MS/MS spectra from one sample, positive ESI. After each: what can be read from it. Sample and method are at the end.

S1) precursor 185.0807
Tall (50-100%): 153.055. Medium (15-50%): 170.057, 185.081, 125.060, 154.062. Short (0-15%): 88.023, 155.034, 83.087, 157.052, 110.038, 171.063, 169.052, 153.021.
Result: Ion C9H13O4+, likely [M+H]+ of C9H12O4; structure open. Class: Phenols. Retention 9 s.
Assigned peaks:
- 125.060: C7H9O2+ (C2H4O2 lost)
- 153.055: C8H9O3+ (CH4O lost)
- 154.062: C8H10O3+•
- 155.034: C7H7O4+ (C2H6 lost)
- 170.057: C8H10O4+•
- 185.081: precursor

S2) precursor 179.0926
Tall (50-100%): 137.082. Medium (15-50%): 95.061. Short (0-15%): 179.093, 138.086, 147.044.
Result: Composition C8H11N4O+; not identified further. Retention 10 s.
Assigned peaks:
- 95.061: C5H7N2+ (C3H4N2O lost)
- 137.082: C6H9N4+ (C2H2O lost)
- 179.093: precursor

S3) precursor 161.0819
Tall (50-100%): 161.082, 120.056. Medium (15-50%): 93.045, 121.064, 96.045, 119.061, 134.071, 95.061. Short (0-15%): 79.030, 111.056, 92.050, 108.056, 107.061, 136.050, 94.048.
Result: Composition C8H9N4+; not identified further. Retention 15 s.
Assigned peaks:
- 79.030: C4H3N2+ (C4H6N2 lost)
- 92.050: C6H6N+ (C2H3N3 lost)
- 93.045: C5H5N2+ (C3H4N2 lost)
- 95.061: C5H7N2+ (C3H2N2 lost)
- 107.061: C6H7N2+ (C2H2N2 lost)
- 108.056: C5H6N3+ (C3H3N lost)
- 119.061: C7H7N2+ (CH2N2 lost)
- 120.056: C6H6N3+ (C2H3N lost)
- 121.064: C6H7N3+•
- 134.071: C7H8N3+ (HCN lost)
- 161.082: precursor

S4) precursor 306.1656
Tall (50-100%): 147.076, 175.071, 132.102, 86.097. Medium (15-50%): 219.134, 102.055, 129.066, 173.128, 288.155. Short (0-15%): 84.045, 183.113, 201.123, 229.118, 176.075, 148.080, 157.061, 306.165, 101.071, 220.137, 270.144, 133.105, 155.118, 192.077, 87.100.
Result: Ion C12H24N3O6+, likely [M+H]+ of C12H23N3O6; structure open. Retention 36 s.
Assigned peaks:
- 84.045: C4H6NO+
- 86.097: C5H12N+
- 101.071: C4H9N2O+
- 102.055: C4H8NO2+
- 129.066: C5H9N2O2+ (C7H15NO4 lost)
- 132.102: C6H14NO2+ (C6H10N2O4 lost)
- 147.076: C5H11N2O3+ (C7H13NO3 lost)
- 155.118: C8H15N2O+ (C4H9NO5 lost)
- 157.061: C6H9N2O3+ (C6H15NO3 lost)
- 173.128: C8H17N2O2+ (C4H7NO4 lost)
- 175.071: C6H11N2O4+ (C6H13NO2 lost)
- 183.113: C9H15N2O2+ (C3H9NO4 lost)
- 192.077: C9H10N3O2+ (C3H14O4 lost)
- 201.123: C9H17N2O3+ (C3H7NO3 lost)
- 219.134: C9H19N2O4+ (C3H5NO2 lost)
- 229.118: C10H17N2O4+ (C2H7NO2 lost)
- 270.144: C12H20N3O4+ (2 H2O lost)
- 288.155: C12H22N3O5+ (H2O lost)
- 306.165: precursor
Structure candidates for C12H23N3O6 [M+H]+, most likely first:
- Ser-Ser-Leu, CC(C)CC(NC(=O)C(CO)NC(=O)C(N)CO)C(=O)O (0.49)
- Ser-Ser-Ile, CCC(C)C(NC(=O)C(CO)NC(=O)C(N)CO)C(=O)O (0.10)
- something else (0.41)

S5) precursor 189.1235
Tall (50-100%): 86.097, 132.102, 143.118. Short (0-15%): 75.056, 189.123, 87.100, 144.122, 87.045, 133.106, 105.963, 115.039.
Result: Ion C8H17N2O3+, likely [M+H]+ of C8H16N2O3; structure open. Class: Carboxylic acids and derivatives. Retention 38 s.
Assigned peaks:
- 75.056: C2H7N2O+ (C6H10O2 lost)
- 86.097: C5H12N+ (C3H5NO3 lost)
- 87.045: C4H7O2+ (C4H10N2O lost)
- 115.039: C5H7O3+ (C3H10N2 lost)
- 132.102: C6H14NO2+ (C2H3NO lost)
- 143.118: C7H15N2O+ (CH2O2 lost)
- 189.123: precursor
Structure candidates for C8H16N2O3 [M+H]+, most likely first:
- Gly-Ile, CCC(C)C(NC(=O)CN)C(=O)O (0.15)
- Gly-Leu, CC(C)CC(NC(=O)CN)C(=O)O (0.12)
- something else (0.73)

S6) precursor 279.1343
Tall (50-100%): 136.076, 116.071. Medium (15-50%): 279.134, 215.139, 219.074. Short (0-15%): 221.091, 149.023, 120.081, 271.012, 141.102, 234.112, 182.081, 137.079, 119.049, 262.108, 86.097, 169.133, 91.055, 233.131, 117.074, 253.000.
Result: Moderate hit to tyrosyl-proline, NC(Cc1ccc(O)cc1)C(=O)N1CCCC1C(=O)O; C14H18N2O4 as [M+H]+. The formula is firmer than the structure. Class: Organic acids and derivatives > Carboxylic acids and derivatives. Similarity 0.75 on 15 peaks. Retention 39 s.
Assigned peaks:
- 86.097: C5H12N+ (C9H7NO4 lost)
- 91.055: C7H7+ (C7H12N2O4 lost)
- 116.071: C5H10NO2+ (C9H9NO2 lost)
- 119.049: C8H7O+ (C6H12N2O3 lost)
- 120.081: C8H10N+ (C6H9NO4 lost)
- 136.076: C8H10NO+ (C6H9NO3 lost)
- 149.023: C8H5O3+ (C6H14N2O lost)
- 234.112: C13H16NO3+ (CH3NO lost)
- 262.108: C14H16NO4+ (NH3 lost)
- 279.134: precursor

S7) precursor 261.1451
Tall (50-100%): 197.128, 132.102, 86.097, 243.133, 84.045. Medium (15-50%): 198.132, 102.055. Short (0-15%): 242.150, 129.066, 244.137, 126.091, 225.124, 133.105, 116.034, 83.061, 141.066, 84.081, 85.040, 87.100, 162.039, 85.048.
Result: Ion C11H21N2O5+, likely [M+H]+ of C11H20N2O5; structure open. Retention 41 s.
Assigned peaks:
- 83.061: C4H7N2+ (C7H14O5 lost)
- 84.045: C4H6NO+ (C7H15NO4 lost)
- 84.081: C5H10N+ (C6H11NO5 lost)
- 85.040: C3H5N2O+ (C8H16O4 lost)
- 86.097: C5H12N+ (C6H9NO5 lost)
- 102.055: C4H8NO2+ (C7H13NO3 lost)
- 116.034: C4H6NO3+ (C7H15NO2 lost)
- 126.091: C7H12NO+ (C4H9NO4 lost)
- 129.066: C5H9N2O2+ (C6H12O3 lost)
- 132.102: C6H14NO2+ (C5H7NO3 lost)
- 141.066: C6H9N2O2+ (C5H12O3 lost)
- 162.039: C5H8NO5+ (C6H13N lost)
- 197.128: C10H17N2O2+ (CH2O2 + H2O lost)
- 225.124: C11H17N2O3+ (2 H2O lost)
- 243.133: C11H19N2O4+ (H2O lost)
Structure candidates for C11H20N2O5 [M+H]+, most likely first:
- glutamylisoleucine, CCC(C)C(NC(=O)C(N)CCC(=O)O)C(=O)O (0.43)
- Glu-Leu, CC(C)CC(NC(=O)C(N)CCC(=O)O)C(=O)O (0.03)
- gamma-Glu-Ile, CCC(C)C(NC(=O)CCC(N)C(=O)O)C(=O)O (0.03)
- something else (0.51)

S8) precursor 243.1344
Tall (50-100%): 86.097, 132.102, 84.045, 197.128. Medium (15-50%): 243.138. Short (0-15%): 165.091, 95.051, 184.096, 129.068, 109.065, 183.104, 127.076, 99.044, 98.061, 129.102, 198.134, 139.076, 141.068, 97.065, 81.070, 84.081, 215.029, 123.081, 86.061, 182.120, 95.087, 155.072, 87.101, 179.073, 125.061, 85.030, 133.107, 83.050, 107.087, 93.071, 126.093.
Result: Composition C11H19N2O4+; not identified further. Class: Carboxylic acids and derivatives. May be an in-source fragment of S7. Retention 43 s.
Assigned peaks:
- 81.070: C6H9+ (C5H10N2O4 lost)
- 84.045: C4H6NO+ (C7H13NO3 lost)
- 84.081: C5H10N+ (C6H9NO4 lost)
- 86.061: C4H8NO+ (C7H11NO3 lost)
- 86.097: C5H12N+ (C6H7NO4 lost)
- 97.065: C6H9O+ (C5H10N2O3 lost)
- 98.061: C5H8NO+ (C6H11NO3 lost)
- 99.044: C5H7O2+ (C6H12N2O2 lost)
- 109.065: C7H9O+ (C4H10N2O3 lost)
- 127.076: C7H11O2+ (C4H8N2O2 lost)
- 129.102: C6H13N2O+ (C5H6O3 lost)
- 132.102: C6H14NO2+ (C5H5NO2 lost)
- 139.076: C8H11O2+ (C3H8N2O2 lost)
- 165.091: C10H13O2+ (CH6N2O2 lost)
- 184.096: C9H14NO3+ (C2H5NO lost)
- 197.128: C10H17N2O2+ (CH2O2 lost)

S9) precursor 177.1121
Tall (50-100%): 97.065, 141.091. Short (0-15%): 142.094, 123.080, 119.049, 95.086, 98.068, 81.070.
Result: Ion C8H17O4+, likely [M+H]+ of C8H16O4; structure open. Retention 46 s.
Assigned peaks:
- 81.070: C6H9+ (C2H8O4 lost)
- 95.086: C7H11+ (CH6O4 lost)
- 97.065: C6H9O+ (C2H8O3 lost)
- 141.091: C8H13O2+ (2 H2O lost)
Structure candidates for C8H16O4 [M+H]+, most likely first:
- CC(O)C1(O)CCC(O)OC1C (in silico) (0.18)
- 2,3-Dihydropyrenophorolic acid, CC(O)CCC(O)CCC(=O)O (0.04)
- something else (0.78)

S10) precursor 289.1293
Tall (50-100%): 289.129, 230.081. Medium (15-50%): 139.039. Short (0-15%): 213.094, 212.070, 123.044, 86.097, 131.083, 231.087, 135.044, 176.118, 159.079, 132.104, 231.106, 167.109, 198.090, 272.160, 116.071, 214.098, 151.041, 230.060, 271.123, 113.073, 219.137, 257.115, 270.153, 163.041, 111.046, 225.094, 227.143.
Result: Composition C14H17N4O3+; not identified further. Retention 46 s.
Assigned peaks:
- 86.097: C5H12N+
- 116.071: C5H10NO2+ (C9H7N3O lost)
- 123.044: C7H7O2+ (C7H10N4O lost)
- 135.044: C8H7O2+ (C6H10N4O lost)
- 139.039: C7H7O3+ (C7H10N4 lost)
- 159.079: C9H9N3+•
- 176.118: C10H14N3+ (C4H3NO3 lost)
- 212.070: C13H10NO2+ (CH7N3O lost)
- 230.081: C13H12NO3+ (CH5N3 lost)
- 289.129: precursor

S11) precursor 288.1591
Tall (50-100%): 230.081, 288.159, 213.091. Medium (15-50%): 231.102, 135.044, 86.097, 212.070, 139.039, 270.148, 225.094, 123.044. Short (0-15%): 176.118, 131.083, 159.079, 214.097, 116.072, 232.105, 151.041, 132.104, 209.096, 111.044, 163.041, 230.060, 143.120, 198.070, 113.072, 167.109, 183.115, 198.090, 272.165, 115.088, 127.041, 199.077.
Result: Composition C17H22NO3+; not identified further. Class: Amaryllidaceae alkaloids. Retention 48 s.
Assigned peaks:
- 86.097: C5H12N+
- 111.044: C6H7O2+ (C11H15NO lost)
- 123.044: C7H7O2+ (C10H15NO lost)
- 135.044: C8H7O2+ (C9H15NO lost)
- 139.039: C7H7O3+ (C10H15N lost)
- 209.096: C15H13O+ (C2H9NO2 lost)
- 213.091: C14H13O2+ (C3H9NO lost)
- 230.081: C13H12NO3+ (C4H10 lost)
- 231.102: C14H15O3+ (C3H7N lost)
- 270.148: C17H20NO2+ (H2O lost)
- 288.159: precursor

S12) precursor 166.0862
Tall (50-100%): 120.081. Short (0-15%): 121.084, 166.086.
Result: Composition C9H12NO2+; not identified further. Class: Carboxylic acids and derivatives. Retention 48 s.
Assigned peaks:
- 120.081: C8H10N+ (CH2O2 lost)
- 166.086: precursor

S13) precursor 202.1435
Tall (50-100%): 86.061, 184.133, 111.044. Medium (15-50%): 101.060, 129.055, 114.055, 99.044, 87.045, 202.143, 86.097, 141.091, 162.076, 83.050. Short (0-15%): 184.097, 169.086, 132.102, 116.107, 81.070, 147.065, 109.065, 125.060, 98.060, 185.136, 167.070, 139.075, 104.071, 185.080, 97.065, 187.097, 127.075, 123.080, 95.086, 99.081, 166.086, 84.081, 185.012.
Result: Ion C10H20NO3+, likely [M+H]+ of C10H19NO3; structure open. Retention 52 s.
Assigned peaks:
- 81.070: C6H9+ (C4H11NO3 lost)
- 83.050: C5H7O+ (C5H13NO2 lost)
- 84.081: C5H10N+ (C5H10O3 lost)
- 86.061: C4H8NO+ (C6H12O2 lost)
- 86.097: C5H12N+ (C5H8O3 lost)
- 87.045: C4H7O2+ (C6H13NO lost)
- 95.086: C7H11+ (C3H9NO3 lost)
- 97.065: C6H9O+ (C4H11NO2 lost)
- 98.060: C5H8NO+ (C5H12O2 lost)
- 99.044: C5H7O2+ (C5H13NO lost)
- 99.081: C6H11O+ (C4H9NO2 lost)
- 101.060: C5H9O2+ (C5H11NO lost)
- 104.071: C4H10NO2+ (C6H10O lost)
- 109.065: C7H9O+ (C3H11NO2 lost)
- 111.044: C6H7O2+ (C4H13NO lost)
- 114.055: C5H8NO2+ (C5H12O lost)
- 116.107: C6H14NO+ (C4H6O2 lost)
- 125.060: C7H9O2+ (C3H11NO lost)
- 127.075: C7H11O2+ (C3H9NO lost)
- 129.055: C6H9O3+ (C4H11N lost)
- 132.102: C6H14NO2+ (C4H6O lost)
- 139.075: C8H11O2+ (C2H9NO lost)
- 141.091: C8H13O2+ (C2H7NO lost)
- 184.133: C10H18NO2+ (H2O lost)
- 202.143: precursor

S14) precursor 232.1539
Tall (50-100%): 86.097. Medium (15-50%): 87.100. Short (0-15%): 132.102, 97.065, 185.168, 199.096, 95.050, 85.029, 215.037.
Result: Composition C11H22NO4+; not identified further. Retention 54 s.
Assigned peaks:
- 85.029: C4H5O2+ (C7H17NO2 lost)
- 86.097: C5H12N+ (C6H10O4 lost)
- 95.050: C6H7O+ (C5H15NO3 lost)
- 97.065: C6H9O+ (C5H13NO3 lost)
- 132.102: C6H14NO2+ (C5H8O2 lost)

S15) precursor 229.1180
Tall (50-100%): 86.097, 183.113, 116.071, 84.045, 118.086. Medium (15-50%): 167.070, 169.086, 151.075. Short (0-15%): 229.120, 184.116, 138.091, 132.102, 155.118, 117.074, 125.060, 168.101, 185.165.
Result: Composition C10H17N2O4+; not identified further. Class: Carboxylic acids and derivatives. May be an in-source fragment. Retention 55 s.
Assigned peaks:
- 84.045: C4H6NO+ (C6H11NO3 lost)
- 86.097: C5H12N+ (C5H5NO4 lost)
- 116.071: C5H10NO2+ (C5H7NO2 lost)
- 118.086: C5H12NO2+ (C5H5NO2 lost)
- 125.060: C7H9O2+ (C3H8N2O2 lost)
- 132.102: C6H14NO2+ (C4H3NO2 lost)
- 138.091: C8H12NO+ (C2H5NO3 lost)
- 151.075: C9H11O2+ (CH6N2O2 lost)
- 155.118: C8H15N2O+ (C2H2O3 lost)
- 167.070: C9H11O3+ (CH6N2O lost)
- 168.101: C9H14NO2+ (CH3NO2 lost)
- 169.086: C9H13O3+ (CH4N2O lost)
- 183.113: C9H15N2O2+ (CH2O2 lost)
- 229.120: precursor

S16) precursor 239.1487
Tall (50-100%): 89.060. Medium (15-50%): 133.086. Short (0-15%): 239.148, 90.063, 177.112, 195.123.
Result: Composition C10H23O6+; not identified further. Class: Organooxygen compounds. May be an in-source fragment. Retention 57 s.
Assigned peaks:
- 89.060: C4H9O2+ (C6H14O4 lost)
- 133.086: C6H13O3+ (C4H10O3 lost)
- 177.112: C8H17O4+ (C2H6O2 lost)
- 195.123: C8H19O5+ (C2H4O lost)
- 239.148: precursor

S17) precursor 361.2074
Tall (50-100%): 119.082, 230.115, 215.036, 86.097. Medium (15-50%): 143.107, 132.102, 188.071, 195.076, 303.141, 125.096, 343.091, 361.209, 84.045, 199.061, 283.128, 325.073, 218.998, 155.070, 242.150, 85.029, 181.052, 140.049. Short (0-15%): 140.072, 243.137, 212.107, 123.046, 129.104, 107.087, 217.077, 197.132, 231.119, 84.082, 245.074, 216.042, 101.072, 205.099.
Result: Ion C15H29N4O6+, likely [M+H]+ of C15H28N4O6; structure open. Retention 58 s.
Assigned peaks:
- 84.045: C4H6NO+
- 85.029: C4H5O2+
- 86.097: C5H12N+
- 119.082: C4H11N2O2+
- 125.096: C8H13O+
- 132.102: C6H14NO2+
- 143.107: C8H15O2+
- 155.070: C8H11O3+
- 188.071: C11H10NO2+ (C4H19N3O4 lost)
- 195.076: C9H11N2O3+ (C6H18N2O3 lost)
- 199.061: C9H11O5+ (C6H18N4O lost)
- 212.107: C14H14NO+ (CH15N3O5 lost)
- 230.115: C9H16N3O4+ (C6H13NO2 lost)
- 242.150: C11H20N3O3+ (C4H9NO3 lost)
- 243.137: C14H17N3O+•
- 283.128: C13H19N2O5+ (C2H10N2O lost)
- 361.209: precursor

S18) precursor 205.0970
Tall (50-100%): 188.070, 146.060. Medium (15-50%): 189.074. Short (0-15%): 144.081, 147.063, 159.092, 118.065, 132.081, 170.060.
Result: Putatively Tryptophan (C11H12N2O2, [M+H]+): c1(CC(N)C(=O)O)c[nH]c2ccccc12 Could also be O=C(O)CNCc1c[nH]c2ccccc12. Belongs to Indoles and derivatives. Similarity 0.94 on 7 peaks. Retention 59 s.
Assigned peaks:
- 118.065: C8H8N+ (C3H5NO2 lost)
- 132.081: C9H10N+ (C2H3NO2 lost)
- 144.081: C10H10N+ (CH3NO2 lost)
- 146.060: C9H8NO+ (C2H5NO lost)
- 159.092: C10H11N2+ (CH2O2 lost)
- 170.060: C11H8NO+ (H2O + NH3 lost)
- 188.070: C11H10NO2+ (NH3 lost)

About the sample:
Source: Homo sapiens
Mass spectrometer: Q Exactive
This injection: material: skin swab
Project: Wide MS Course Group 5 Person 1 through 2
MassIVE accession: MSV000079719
